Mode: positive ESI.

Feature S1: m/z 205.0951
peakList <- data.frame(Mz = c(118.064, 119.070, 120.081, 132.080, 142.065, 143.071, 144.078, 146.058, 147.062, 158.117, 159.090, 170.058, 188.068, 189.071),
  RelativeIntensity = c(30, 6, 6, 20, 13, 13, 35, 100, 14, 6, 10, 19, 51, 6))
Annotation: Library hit: Tryptophan; C11H12N2O2; [M+H]+; NC(Cc1c[nH]c2ccccc12)C(=O)O. Isomers are not excluded. It comes off at 33 s.
Peaks:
  118.064 C8H8N+ (*c1c[nH]c2ccccc12)
  132.080 C9H10N+ (*Cc1c[nH]c2ccccc12)
  142.065 C10H8N+
  144.078 C10H10N+
  146.058 C9H8NO+
  159.090 C10H11N2+ tryptophan immonium
  170.058 C11H8NO+
  188.068 C11H10NO2+

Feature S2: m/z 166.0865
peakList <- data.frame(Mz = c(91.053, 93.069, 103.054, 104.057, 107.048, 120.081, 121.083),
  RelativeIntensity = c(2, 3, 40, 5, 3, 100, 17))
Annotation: [M+H]+, C9H11NO2, NC(Cc1ccccc1)C(=O)O, Phenylalanine [level 2]. It comes off at 34 s.
Peaks:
  91.053 C7H7+
  93.069 C7H9+
  103.054 C8H7+
  107.048 C7H7O+
  120.081 C8H10N+

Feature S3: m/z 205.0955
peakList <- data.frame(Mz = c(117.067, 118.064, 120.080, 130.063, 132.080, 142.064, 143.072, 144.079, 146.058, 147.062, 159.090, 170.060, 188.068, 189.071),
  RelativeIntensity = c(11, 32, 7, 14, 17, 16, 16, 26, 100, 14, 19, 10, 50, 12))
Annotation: [M+H]+ of Tryptophan (C11H12N2O2); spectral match. NC(Cc1c[nH]c2ccccc12)C(=O)O A positional isomer or stereoisomer could give the same spectrum. It comes off at 35 s.
Peaks:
  117.067 C9H9+
  118.064 C8H8N+ (*c1c[nH]c2ccccc12)
  130.063 C9H8N+ indolylmethyl (quinolinium)
  132.080 C9H10N+ (*Cc1c[nH]c2ccccc12)
  142.064 C10H8N+
  144.079 C10H10N+
  146.058 C9H8NO+
  159.090 C10H11N2+ tryptophan immonium
  170.060 C11H8NO+
  188.068 C11H10NO2+

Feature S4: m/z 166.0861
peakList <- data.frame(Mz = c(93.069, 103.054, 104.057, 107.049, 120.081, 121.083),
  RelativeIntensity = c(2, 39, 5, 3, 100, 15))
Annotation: [M+H]+ of Phenylalanine (C9H11NO2); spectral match. NC(Cc1ccccc1)C(=O)O Regioisomers cannot be ruled out by MS2. It comes off at 36 s.
Peaks:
  93.069 C7H9+
  103.054 C8H7+
  107.049 C7H7O+
  120.081 C8H10N+

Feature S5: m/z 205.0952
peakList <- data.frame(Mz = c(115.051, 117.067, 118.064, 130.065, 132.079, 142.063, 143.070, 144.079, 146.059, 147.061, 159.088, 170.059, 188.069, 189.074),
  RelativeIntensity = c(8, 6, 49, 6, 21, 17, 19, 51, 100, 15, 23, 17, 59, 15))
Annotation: Neutral formula C11H12N2O2 ([M+H]+); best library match Tryptophan, SMILES NC(Cc1c[nH]c2ccccc12)C(=O)O. Regioisomers cannot be ruled out by MS2. It comes off at 36 s.
Peaks:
  118.064 C8H8N+ (*c1c[nH]c2ccccc12)
  130.065 C9H8N+ indolylmethyl (quinolinium)
  132.079 C9H10N+ (*Cc1c[nH]c2ccccc12)
  142.063 C10H8N+
  144.079 C10H10N+
  146.059 C9H8NO+
  170.059 C11H8NO+
  188.069 C11H10NO2+

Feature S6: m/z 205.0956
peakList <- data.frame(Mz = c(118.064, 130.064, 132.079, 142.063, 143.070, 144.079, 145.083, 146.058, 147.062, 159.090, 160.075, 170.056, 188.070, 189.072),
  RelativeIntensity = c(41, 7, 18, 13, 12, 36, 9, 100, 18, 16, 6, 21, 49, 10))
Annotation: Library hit: Tryptophan; C11H12N2O2; [M+H]+; NC(Cc1c[nH]c2ccccc12)C(=O)O. Stereochemistry is not determined. It comes off at 40 s.
Peaks:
  118.064 C8H8N+ (*c1c[nH]c2ccccc12)
  130.064 C9H8N+ indolylmethyl (quinolinium)
  132.079 C9H10N+ (*Cc1c[nH]c2ccccc12)
  142.063 C10H8N+
  144.079 C10H10N+
  146.058 C9H8NO+
  159.090 C10H11N2+ tryptophan immonium
  188.070 C11H10NO2+

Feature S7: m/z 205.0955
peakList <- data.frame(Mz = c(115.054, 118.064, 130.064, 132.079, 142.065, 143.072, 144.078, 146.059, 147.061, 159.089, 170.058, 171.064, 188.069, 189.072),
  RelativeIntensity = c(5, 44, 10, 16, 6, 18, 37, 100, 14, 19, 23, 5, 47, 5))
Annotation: C11H12N2O2, seen as [M+H]+. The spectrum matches Tryptophan, NC(Cc1c[nH]c2ccccc12)C(=O)O (MSI level 2). No standard was run, so an isomer is possible. It comes off at 43 s.
Peaks:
  118.064 C8H8N+ (*c1c[nH]c2ccccc12)
  130.064 C9H8N+ indolylmethyl (quinolinium)
  132.079 C9H10N+ (*Cc1c[nH]c2ccccc12)
  142.065 C10H8N+
  144.078 C10H10N+
  146.059 C9H8NO+
  159.089 C10H11N2+ tryptophan immonium
  170.058 C11H8NO+
  188.069 C11H10NO2+

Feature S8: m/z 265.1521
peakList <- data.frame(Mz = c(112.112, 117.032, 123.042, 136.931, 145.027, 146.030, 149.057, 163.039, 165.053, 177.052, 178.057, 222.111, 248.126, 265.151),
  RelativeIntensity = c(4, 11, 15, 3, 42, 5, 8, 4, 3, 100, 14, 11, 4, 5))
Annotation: Tentative: Feruloylputrescine (C14H20N2O3, [M+H]+), COc1cc(C=CC(=O)NCCCCN)ccc1O, or a close isomer. It comes off at 116 s.
Peaks:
  117.032 C8H5O+
  145.027 C9H5O2+
  149.057 C9H9O2+
  177.052 C10H9O3+
  248.126 C14H18NO3+
  265.151 C14H21N2O3+ precursor

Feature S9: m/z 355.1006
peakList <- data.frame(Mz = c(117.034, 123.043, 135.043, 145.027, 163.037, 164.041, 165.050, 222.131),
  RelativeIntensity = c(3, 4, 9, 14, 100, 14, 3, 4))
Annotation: [M+H]+ of Chlorogenic Acid (C16H18O9); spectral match. OC1C(O)CC(O)(C(=O)O)CC1OC(=O)C=Cc1ccc(O)c(O)c1 Alternative with the same formula: Cryptochlorogenic acid (O=C(C=Cc1ccc(O)c(O)c1)OC1C(O)CC(O)(C(=O)O)CC1O). It comes off at 116 s.
Peaks:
  117.034 C8H5O+
  135.043 C8H7O2+
  145.027 C9H5O2+
  163.037 C9H7O3+

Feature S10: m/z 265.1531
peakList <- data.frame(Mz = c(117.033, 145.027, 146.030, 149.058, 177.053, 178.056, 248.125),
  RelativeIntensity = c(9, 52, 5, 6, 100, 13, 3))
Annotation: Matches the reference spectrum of Feruloylputrescine. Formula C14H20N2O3, ion [M+H]+, structure COc1cc(C=CC(=O)NCCCCN)ccc1O. It comes off at 119 s.
Peaks:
  117.033 C8H5O+
  145.027 C9H5O2+
  149.058 C9H9O2+ (*C=Cc1ccc(O)c(OC)c1)
  177.053 C10H9O3+ feruloyl acylium
  248.125 C14H18NO3+

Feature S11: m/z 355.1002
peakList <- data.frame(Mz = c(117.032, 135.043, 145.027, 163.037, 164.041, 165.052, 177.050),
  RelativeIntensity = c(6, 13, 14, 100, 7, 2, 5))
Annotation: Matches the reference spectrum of Chlorogenic Acid. Formula C16H18O9, ion [M+H]+, structure O=C(C=Cc1ccc(O)c(O)c1)OC1CC(O)(C(=O)O)CC(O)C1O. The spectrum does not separate it from Cryptochlorogenic acid (O=C(C=Cc1ccc(O)c(O)c1)OC1C(O)CC(O)(C(=O)O)CC1O). It comes off at 119 s.
Peaks:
  117.032 C8H5O+
  135.043 C8H7O2+
  145.027 C9H5O2+
  163.037 C9H7O3+

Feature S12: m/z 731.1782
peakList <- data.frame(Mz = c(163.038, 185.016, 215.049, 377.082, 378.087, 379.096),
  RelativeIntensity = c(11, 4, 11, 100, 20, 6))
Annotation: Ion formula C32H36NaO18+; adduct and structure open. It comes off at 122 s.
Peaks:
  163.038 C9H7O3+

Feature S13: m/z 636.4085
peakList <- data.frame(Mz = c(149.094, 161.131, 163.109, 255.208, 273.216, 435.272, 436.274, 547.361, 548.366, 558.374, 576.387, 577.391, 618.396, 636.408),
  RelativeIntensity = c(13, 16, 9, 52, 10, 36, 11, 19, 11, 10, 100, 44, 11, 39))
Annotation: C35H58NO9+; most likely C35H57NO9 as [M+H]+. No structure assigned. Class: Steroids and steroid derivatives. It comes off at 194 s.
Peaks:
  149.094 C10H13O+
  161.131 C12H17+
  163.109 C11H15O+
  255.208 C19H27+
  435.272 C25H39O6+
  547.361 C32H51O7+
  558.374 C33H52NO6+
  576.387 C33H54NO7+
  618.396 C35H56NO8+
  636.408 C35H58NO9+ precursor
Candidates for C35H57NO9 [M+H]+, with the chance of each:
  CC(=O)OC1CC(C)CNC12OC1CC3C4CCC5CC(OC6OC(CO)C(O)C(O)C6O)CCC5(C)C4CCC3(C)C1C2C (in silico) (0.19)
  not listed (0.81)

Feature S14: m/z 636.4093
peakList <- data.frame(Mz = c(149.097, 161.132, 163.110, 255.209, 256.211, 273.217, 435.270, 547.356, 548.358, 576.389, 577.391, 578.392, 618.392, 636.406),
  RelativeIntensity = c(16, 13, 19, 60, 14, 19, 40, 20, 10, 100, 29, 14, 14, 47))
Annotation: C35H58NO9+; most likely C35H57NO9 as [M+H]+. No structure assigned. It comes off at 194 s.
Peaks:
  161.132 C12H17+
  163.110 C11H15O+
  255.209 C19H27+
  273.217 C19H29O+
  435.270 C25H39O6+
  547.356 C32H51O7+
  576.389 C33H54NO7+
  618.392 C35H56NO8+
  636.406 C35H58NO9+ precursor
Candidates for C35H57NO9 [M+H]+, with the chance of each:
  CC(=O)OC1CC(C)CNC12OC1CC3C4CCC5CC(OC6OC(CO)C(O)C(O)C6O)CCC5(C)C4CCC3(C)C1C2C (in silico) (0.19)
  not listed (0.81)

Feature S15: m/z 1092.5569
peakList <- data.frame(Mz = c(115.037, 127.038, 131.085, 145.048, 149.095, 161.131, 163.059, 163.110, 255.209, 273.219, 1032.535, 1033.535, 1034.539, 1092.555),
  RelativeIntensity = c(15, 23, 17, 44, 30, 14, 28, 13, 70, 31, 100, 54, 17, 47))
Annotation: C52H86NO23+; most likely C52H85NO23 as [M+H]+. No structure assigned. Class: Steroids and steroid derivatives. It comes off at 207 s.
Peaks:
  115.037 C5H7O3+
  127.038 C6H7O3+
  131.085 C10H11+
  145.048 C6H9O4+
  149.095 C10H13O+
  161.131 C12H17+
  163.059 C6H11O5+
  163.110 C11H15O+
  255.209 C19H27+
  273.219 C19H29O+
  1032.535 C50H82NO21+
  1092.555 C52H86NO23+ precursor
Candidates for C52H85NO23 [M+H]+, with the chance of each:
  CC(=O)OC1CC(C)CNC12OC1CC3C4CCC5CC(OC6OC(CO)C(OC7OC(CO)C(O)C(OC8OCC(O)C(O)C8O)C7OC7OC(CO)C(O)C(O)C7O)C(O)C6O)CCC5(C)C4CCC3(C)C1C2C (0.41)
  not listed (0.59)

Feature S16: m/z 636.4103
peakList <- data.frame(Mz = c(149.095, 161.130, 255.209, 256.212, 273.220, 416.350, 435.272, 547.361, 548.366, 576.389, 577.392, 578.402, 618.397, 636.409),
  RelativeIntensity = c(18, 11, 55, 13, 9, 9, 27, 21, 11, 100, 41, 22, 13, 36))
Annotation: C35H58NO9+; most likely C35H57NO9 as [M+H]+. No structure assigned. It comes off at 209 s.
Peaks:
  149.095 C10H13O+
  161.130 C12H17+
  255.209 C19H27+
  273.220 C19H29O+
  416.350 C27H46NO2+
  435.272 C25H39O6+
  547.361 C32H51O7+
  576.389 C33H54NO7+
  578.402 C33H56NO7+
  618.397 C35H56NO8+
  636.409 C35H58NO9+ precursor
Candidates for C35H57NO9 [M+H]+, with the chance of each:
  CC(=O)OC1CC(C)CNC12OC1CC3C4CCC5CC(OC6OC(CO)C(O)C(O)C6O)CCC5(C)C4CCC3(C)C1C2C (in silico) (0.19)
  not listed (0.81)

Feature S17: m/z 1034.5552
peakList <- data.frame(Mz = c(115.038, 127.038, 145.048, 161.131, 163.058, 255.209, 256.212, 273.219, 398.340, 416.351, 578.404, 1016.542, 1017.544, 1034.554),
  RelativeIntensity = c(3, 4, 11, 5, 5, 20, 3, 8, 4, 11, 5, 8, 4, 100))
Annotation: Formula C50H83NO21, ion [M+H]+. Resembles Tomatine (CC1CCC2(NC1)OC1CC3C4CCC5CC(OC6OC(CO)C(OC7OC(CO)C(O)C(OC8OCC(O)C(O)C8O)C7OC7OC(CO)C(O)C(O)C7O)C(O)C6O)CCC5(C)C4CCC3(C)C1C2C) but not peak for peak; possibly an isomer. It comes off at 209 s.
Peaks:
  115.038 C5H7O3+
  127.038 C6H7O3+
  145.048 C6H9O4+
  161.131 C12H17+
  163.058 C6H11O5+
  255.209 C19H27+
  273.219 C19H29O+
  398.340 C27H44NO+
  416.351 C27H46NO2+
  578.404 C33H56NO7+
  1016.542 C50H82NO20+
  1034.554 C50H84NO21+ precursor

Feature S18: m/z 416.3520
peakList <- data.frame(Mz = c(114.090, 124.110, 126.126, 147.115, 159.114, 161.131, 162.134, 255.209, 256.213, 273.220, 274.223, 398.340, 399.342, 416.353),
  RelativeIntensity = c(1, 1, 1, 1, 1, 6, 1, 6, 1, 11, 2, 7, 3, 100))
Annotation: Neutral formula C27H45NO2 ([M+H]+); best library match Tomatidine, SMILES CC1CCC2(NC1)OC1CC3C4CCC5CC(O)CCC5(C)C4CCC3(C)C1C2C. A positional isomer or stereoisomer could give the same spectrum. It comes off at 210 s.
Peaks:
  161.131 C12H17+
  255.209 C19H27+
  273.220 C19H29O+
  398.340 C27H44NO+
  416.353 C27H46NO2+ precursor

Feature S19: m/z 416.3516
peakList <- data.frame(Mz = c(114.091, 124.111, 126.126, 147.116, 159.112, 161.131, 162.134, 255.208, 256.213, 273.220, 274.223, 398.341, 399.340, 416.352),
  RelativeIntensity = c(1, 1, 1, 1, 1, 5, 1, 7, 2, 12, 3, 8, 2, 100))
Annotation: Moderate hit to Tomatidine, CC1CCC2(NC1)OC1CC3C4CCC5CC(O)CCC5(C)C4CCC3(C)C1C2C; C27H45NO2 as [M+H]+. The formula is firmer than the structure. It comes off at 211 s.
Peaks:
  114.091 C6H12NO+
  124.111 C8H14N+
  126.126 C8H16N+
  147.116 C11H15+
  161.131 C12H17+
  255.208 C19H27+
  273.220 C19H29O+
  398.341 C27H44NO+
  416.352 C27H46NO2+ precursor

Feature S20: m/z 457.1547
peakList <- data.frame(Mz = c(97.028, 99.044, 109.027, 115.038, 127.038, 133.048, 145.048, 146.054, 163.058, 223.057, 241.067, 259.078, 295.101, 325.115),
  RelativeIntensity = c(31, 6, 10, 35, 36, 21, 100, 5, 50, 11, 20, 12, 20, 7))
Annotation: Ion formula C17H29O14+; adduct and structure open. It comes off at 211 s.
Peaks:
  97.028 C5H5O2+
  99.044 C5H7O2+
  109.027 C6H5O2+
  115.038 C5H7O3+
  127.038 C6H7O3+
  133.048 C5H9O4+
  145.048 C6H9O4+
  163.058 C6H11O5+
  223.057 C11H11O5+
  241.067 C11H13O6+
  259.078 C11H15O7+
  295.101 C11H19O9+

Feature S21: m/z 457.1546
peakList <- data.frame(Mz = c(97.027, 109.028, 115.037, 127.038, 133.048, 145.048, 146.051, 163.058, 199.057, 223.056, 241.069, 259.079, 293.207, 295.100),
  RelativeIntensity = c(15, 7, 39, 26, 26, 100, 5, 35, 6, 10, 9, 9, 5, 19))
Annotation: Ion formula C17H29O14+; adduct and structure open. Class: Organooxygen compounds. It comes off at 212 s.
Peaks:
  97.027 C5H5O2+
  109.028 C6H5O2+
  115.037 C5H7O3+
  127.038 C6H7O3+
  133.048 C5H9O4+
  145.048 C6H9O4+
  163.058 C6H11O5+
  199.057 C9H11O5+
  223.056 C11H11O5+
  241.069 C11H13O6+
  259.079 C11H15O7+
  295.100 C11H19O9+

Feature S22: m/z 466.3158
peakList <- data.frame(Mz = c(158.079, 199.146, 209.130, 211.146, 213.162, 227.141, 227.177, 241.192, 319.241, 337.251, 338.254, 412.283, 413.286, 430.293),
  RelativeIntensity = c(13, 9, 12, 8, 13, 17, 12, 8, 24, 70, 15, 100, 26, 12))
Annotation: Level 3: C26H43NO6 | [M+H]+ | glycocholic acid or isomer | CC(CCC(=O)NCC(=O)O)C1CCC2C3C(O)CC4CC(O)CCC4(C)C3CC(O)C12C Could also be glycohyocholic acid (CC(CCC(=O)NCC(=O)O)C1CCC2C3C(O)C(O)C4CC(O)CCC4(C)C3CCC12C). It comes off at 249 s.
Peaks:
  158.079 C7H12NO3+
  199.146 C15H19+
  209.130 C16H17+
  211.146 C16H19+
  213.162 C16H21+
  227.141 C16H19O+
  227.177 C17H23+
  241.192 C18H25+
  319.241 C24H31+
  337.251 C24H33O+
  412.283 C26H38NO3+
  430.293 C26H40NO4+

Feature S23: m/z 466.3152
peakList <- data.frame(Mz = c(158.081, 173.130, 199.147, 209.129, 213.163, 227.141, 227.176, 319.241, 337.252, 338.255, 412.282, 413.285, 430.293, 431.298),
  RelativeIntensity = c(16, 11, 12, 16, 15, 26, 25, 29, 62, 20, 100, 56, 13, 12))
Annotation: [M+H]+ of C26H43NO6. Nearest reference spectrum glycocholic acid, CC(CCC(=O)NCC(=O)O)C1CCC2C3C(O)CC4CC(O)CCC4(C)C3CC(O)C12C; the fit is partial, so an isomer is as likely. The isomer glycohyocholic acid (CC(CCC(=O)NCC(=O)O)C1CCC2C3C(O)C(O)C4CC(O)CCC4(C)C3CCC12C) fits about as well. It comes off at 250 s.
Peaks:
  158.081 C7H12NO3+
  173.130 C13H17+
  199.147 C15H19+
  209.129 C16H17+
  213.163 C16H21+
  227.141 C16H19O+
  227.176 C17H23+
  319.241 C24H31+
  337.252 C24H33O+
  412.282 C26H38NO3+
  413.285 C23H41O6+
  430.293 C26H40NO4+

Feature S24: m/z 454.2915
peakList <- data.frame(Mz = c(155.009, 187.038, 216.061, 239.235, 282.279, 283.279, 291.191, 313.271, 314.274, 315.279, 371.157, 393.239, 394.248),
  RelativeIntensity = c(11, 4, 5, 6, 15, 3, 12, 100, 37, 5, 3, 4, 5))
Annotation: Fragments are those of a lysophosphatidylethanolamine. Mass fits LPE 16:0, C21H44NO7P, as [M+H]+. The spectrum gives chain length, not branching or attachment site. It comes off at 343 s.
Peaks:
  155.009 C3H8O5P+
  216.061 C5H15NO6P+
  239.235 C16H31O+
  282.279 C18H36NO+
  291.191 C18H27O3+
  313.271 C19H37O3+
  393.239 C19H38O6P+

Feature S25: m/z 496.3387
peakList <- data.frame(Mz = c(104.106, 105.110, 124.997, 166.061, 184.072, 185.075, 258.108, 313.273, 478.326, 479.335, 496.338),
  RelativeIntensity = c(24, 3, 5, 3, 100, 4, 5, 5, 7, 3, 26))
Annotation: [M+H]+ of LPC 16:0, C24H50NO7P (rule-based lipid annotation). It comes off at 346 s.
Peaks:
  104.106 C5H14NO+
  124.997 C2H6O4P+
  184.072 C5H15NO4P+
  313.273 C19H37O3+
  478.326 C24H49NO6P+
  496.338 C24H51NO7P+ precursor

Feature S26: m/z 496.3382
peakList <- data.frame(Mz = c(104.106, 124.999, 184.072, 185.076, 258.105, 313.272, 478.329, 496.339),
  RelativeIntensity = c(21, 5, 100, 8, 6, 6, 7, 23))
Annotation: LPC 16:0, C24H50NO7P, [M+H]+; lysophosphatidylcholine by its class-specific fragments. Branching and the place of the chain on the backbone are not determined. It comes off at 349 s.
Peaks:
  104.106 C5H14NO+
  124.999 C2H6O4P+
  184.072 C5H15NO4P+
  258.105 C8H21NO6P+
  313.272 C19H37O3+
  478.329 C24H49NO6P+
  496.339 C24H51NO7P+ precursor

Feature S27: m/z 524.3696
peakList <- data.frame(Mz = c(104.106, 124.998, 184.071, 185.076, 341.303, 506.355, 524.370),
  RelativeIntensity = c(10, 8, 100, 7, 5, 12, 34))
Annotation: LPC 18:0, C26H54NO7P, [M+H]+; lysophosphatidylcholine by its class-specific fragments. Branching and the place of the chain on the backbone are not determined. It comes off at 385 s.
Peaks:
  104.106 C5H14NO+
  124.998 C2H6O4P+
  184.071 C5H15NO4P+
  341.303 C21H41O3+
  506.355 C26H53NO6P+
  524.370 C26H55NO7P+ precursor

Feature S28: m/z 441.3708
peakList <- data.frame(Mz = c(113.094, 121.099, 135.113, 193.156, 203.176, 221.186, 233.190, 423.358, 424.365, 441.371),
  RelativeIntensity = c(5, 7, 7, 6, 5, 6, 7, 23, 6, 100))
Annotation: Ion formula C30H49O2+; adduct and structure open. Class: Prenol lipids. It comes off at 492 s.
Peaks:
  113.094 C7H13O+
  121.099 C9H13+
  193.156 C13H21O+
  203.176 C15H23+
  221.186 C15H25O+
  423.358 C30H47O+
  441.371 C30H49O2+ precursor
Candidates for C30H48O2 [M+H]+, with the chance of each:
  allobetulone, CC1(C)CCC23CCC4(C)C(CCC5C6(C)CCC(=O)C(C)(C)C6CCC54C)C2C1OC3 (0.24)
  Oleanolic aldehyde, CC1(C)CCC2(C=O)CCC3(C)C(=CCC4C5(C)CCC(O)C(C)(C)C5CCC43C)C2C1 (0.03)
  CC1C(=O)CCC2C1(C)CCC1C2(C)CCC2(C)C3CC(C)(C)C(=O)CC3(C)CCC12C (0.03)
  not listed (0.70)

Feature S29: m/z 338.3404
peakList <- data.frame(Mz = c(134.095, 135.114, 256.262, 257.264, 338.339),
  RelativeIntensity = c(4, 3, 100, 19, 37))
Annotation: Ion formula C22H44NO+; adduct and structure open. It comes off at 503 s.
Peaks:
  256.262 C16H34NO+
  338.339 C22H44NO+ precursor
Candidates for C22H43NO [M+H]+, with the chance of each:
  N-cyclohexylhexadecanamide, CCCCCCCCCCCCCCCC(=O)NC1CCCCC1 (0.33)
  not listed (0.67)

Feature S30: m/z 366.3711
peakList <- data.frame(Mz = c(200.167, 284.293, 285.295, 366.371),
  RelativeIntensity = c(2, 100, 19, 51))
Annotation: C24H48NO+; most likely C24H47NO as [M+H]+. No structure assigned. It comes off at 535 s.
Peaks:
  284.293 C18H38NO+
  366.371 C24H48NO+ precursor
Candidates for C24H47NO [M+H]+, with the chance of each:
  N-cyclohexyloctadecanamide, CCCCCCCCCCCCCCCCCC(=O)NC1CCCCC1 (0.46)
  2-heptadecyl-4,6,6-trimethyl-4,5-dihydro-1,3-oxazine, CCCCCCCCCCCCCCCCCC1=NC(C)CC(C)(C)O1 (0.03)
  not listed (0.51)

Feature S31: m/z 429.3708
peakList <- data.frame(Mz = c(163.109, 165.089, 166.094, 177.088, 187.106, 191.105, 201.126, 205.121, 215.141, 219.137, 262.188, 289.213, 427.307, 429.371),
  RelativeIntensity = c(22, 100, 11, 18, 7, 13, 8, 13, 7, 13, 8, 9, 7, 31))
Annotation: Ion formula C29H49O2+; adduct and structure open. It comes off at 553 s.
Peaks:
  163.109 C11H15O+
  165.089 C10H13O2+
  177.088 C11H13O2+
  191.105 C12H15O2+
  201.126 C14H17O+
  205.121 C13H17O2+
  215.141 C15H19O+
  219.137 C14H19O2+
  289.213 C19H29O2+
  429.371 C29H49O2+ precursor
Candidates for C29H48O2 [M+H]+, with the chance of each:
  Cc1c(C)c2c(c(C)c1O)CCC(C)(C=CCC(C)CCCC(C)CCCC(C)C)O2 (0.26)
  not listed (0.74)

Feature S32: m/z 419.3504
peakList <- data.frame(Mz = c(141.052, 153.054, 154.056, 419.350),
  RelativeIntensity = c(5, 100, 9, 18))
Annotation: C27H47O3+; most likely C27H46O3 as [M+H]+. No structure assigned. It comes off at 557 s.
Peaks:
  141.052 C7H9O3+
  153.054 C8H9O3+
  419.350 C27H47O3+ precursor
Candidates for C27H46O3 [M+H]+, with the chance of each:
  CCCCCCCCCCCCCCCCCCCCC1=CC(=O)C=C(OC)C1=O (in silico) (0.08)
  COc1c(O)cc(O)cc1CCC(C)CCCC(C)CCCC(C)CCC=C(C)C (0.04)
  not listed (0.88)

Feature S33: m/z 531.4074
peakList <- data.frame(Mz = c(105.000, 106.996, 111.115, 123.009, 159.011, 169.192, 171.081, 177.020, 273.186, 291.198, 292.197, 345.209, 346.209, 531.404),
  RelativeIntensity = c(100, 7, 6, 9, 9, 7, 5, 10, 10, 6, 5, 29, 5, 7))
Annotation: [M+H]+ of C30H58O5S; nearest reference C(CCCCOC(=O)CCSCCC(=O)OCCCCCCCCCCCC)CC(O)CCCCC, or a close isomer. Chain isomers are possible. It comes off at 560 s.
Peaks:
  105.000 C3H5O2S+
  111.115 C8H15+
  123.009 C3H7O3S+
  159.011 C6H7O3S+
  177.020 C6H9O4S+
  273.186 C15H29O2S+
  291.198 C15H31O3S+
  345.209 C18H33O4S+
  531.404 C30H59O5S+ precursor

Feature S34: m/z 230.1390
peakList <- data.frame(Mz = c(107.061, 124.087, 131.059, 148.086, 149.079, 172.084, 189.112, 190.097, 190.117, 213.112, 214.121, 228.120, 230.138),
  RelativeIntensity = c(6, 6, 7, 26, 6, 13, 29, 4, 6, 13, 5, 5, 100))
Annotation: Ion formula C12H16N5+; adduct and structure open. Class: Diazines. It comes off at 731 s.
Peaks:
  107.061 C6H7N2+
  124.087 C6H10N3+
  131.059 C8H7N2+
  148.086 C8H10N3+
  149.079 C7H9N4+
  172.084 C10H10N3+
  189.112 C10H13N4+
  213.112 C12H13N4+
  230.138 C12H16N5+ precursor

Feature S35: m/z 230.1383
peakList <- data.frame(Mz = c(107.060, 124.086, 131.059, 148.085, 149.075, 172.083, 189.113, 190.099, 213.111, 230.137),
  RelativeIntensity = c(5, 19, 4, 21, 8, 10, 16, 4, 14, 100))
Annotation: Ion formula C12H16N5+; adduct and structure open. It comes off at 733 s.
Peaks:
  107.060 C6H7N2+
  124.086 C6H10N3+
  131.059 C8H7N2+
  148.085 C8H10N3+
  189.113 C10H13N4+
  213.111 C12H13N4+
  230.137 C12H16N5+ precursor

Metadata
Organism or sample type: Solanum lycopersicum
Mass spectrometer: maXis
Study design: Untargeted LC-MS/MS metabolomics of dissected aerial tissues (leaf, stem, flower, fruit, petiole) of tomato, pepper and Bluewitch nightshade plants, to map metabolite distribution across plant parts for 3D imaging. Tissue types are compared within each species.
Method: maXis QTOF, C18, positive mode
Study: 3D Nightshade MaXis
MassIVE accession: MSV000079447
